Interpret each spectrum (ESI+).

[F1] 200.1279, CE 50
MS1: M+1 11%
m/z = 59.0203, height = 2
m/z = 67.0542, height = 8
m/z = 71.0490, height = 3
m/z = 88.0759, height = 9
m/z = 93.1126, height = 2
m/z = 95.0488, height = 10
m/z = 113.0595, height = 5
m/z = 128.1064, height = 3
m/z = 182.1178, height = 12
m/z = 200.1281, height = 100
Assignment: Ion formula C10H18NO3+; adduct and structure open. Retention 5.4 min.
Assigned peaks: 67.0542 C5H7+; 71.0490 C4H7O+; 88.0759 C4H10NO+; 95.0488 C6H7O+; 113.0595 C6H9O2+; 128.1064 C7H14NO+; 182.1178 C10H16NO2+; 200.1281 C10H18NO3+ (precursor)

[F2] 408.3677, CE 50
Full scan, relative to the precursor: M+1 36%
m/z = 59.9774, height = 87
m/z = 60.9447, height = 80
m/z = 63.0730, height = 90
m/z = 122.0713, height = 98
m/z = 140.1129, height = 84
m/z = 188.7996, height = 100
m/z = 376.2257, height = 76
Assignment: Unknown. Retention 5.4 min.

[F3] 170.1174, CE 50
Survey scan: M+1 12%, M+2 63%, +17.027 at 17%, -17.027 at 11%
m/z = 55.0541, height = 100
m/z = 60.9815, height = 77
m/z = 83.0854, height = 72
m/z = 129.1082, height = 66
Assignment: Ion formula C9H16NO2+; adduct and structure open. Retention 5.4 min.
Assigned peaks: 55.0541 C4H7+; 83.0854 C6H11+

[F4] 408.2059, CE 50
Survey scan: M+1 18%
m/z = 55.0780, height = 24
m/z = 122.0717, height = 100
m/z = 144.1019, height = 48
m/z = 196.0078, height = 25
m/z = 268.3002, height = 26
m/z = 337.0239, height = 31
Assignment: Not annotated. Retention 5.5 min.

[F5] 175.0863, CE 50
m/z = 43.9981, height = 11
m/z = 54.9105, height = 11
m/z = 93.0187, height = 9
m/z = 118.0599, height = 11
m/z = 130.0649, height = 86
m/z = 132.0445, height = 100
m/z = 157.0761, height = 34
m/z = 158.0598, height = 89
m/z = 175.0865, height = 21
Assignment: Ion formula C10H11N2O+; adduct and structure open. May be an in-source fragment. Retention 5.6 min.
Assigned peaks: 130.0649 C9H8N+; 132.0445 C8H6NO+; 157.0761 C10H9N2+; 158.0598 C10H8NO+; 175.0865 C10H11N2O+ (precursor)

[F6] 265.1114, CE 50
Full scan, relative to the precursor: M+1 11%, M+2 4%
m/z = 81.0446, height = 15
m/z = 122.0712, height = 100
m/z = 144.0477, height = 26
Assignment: [M]+ of Thiamine (C12H17N4OS); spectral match. c1sc(CCO)c(C)[n+]1Cc1cnc(C)[nH]c1=N Stereochemistry is not determined. Compound class: Diazines. Retention 5.6 min.
Assigned peaks: 81.0446 C4H5N2+; 122.0712 C6H8N3+; 144.0477 C6H10NOS+

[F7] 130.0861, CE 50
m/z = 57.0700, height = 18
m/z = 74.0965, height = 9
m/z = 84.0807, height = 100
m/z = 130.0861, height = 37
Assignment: Ion C6H12NO2+, likely [M+H]+ of C6H11NO2; structure open. Class: Carboxylic acids and derivatives. Retention 5.7 min.
Assigned peaks: 57.0700 C4H9+; 74.0965 C4H12N+; 84.0807 C5H10N+; 130.0861 C6H12NO2+ (precursor)

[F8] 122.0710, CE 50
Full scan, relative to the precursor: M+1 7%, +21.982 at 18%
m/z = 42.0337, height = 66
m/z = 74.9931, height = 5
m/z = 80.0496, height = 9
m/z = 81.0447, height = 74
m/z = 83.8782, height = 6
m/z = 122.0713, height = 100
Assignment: Ion formula C6H8N3+; adduct and structure open. Retention 5.7 min.
Assigned peaks: 42.0337 C2H4N+; 80.0496 C5H6N+; 81.0447 C4H5N2+; 122.0713 C6H8N3+ (precursor)

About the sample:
Mass spectrometer: Thermo Orbitrap Exploris 240
Run type: pooled QC
Run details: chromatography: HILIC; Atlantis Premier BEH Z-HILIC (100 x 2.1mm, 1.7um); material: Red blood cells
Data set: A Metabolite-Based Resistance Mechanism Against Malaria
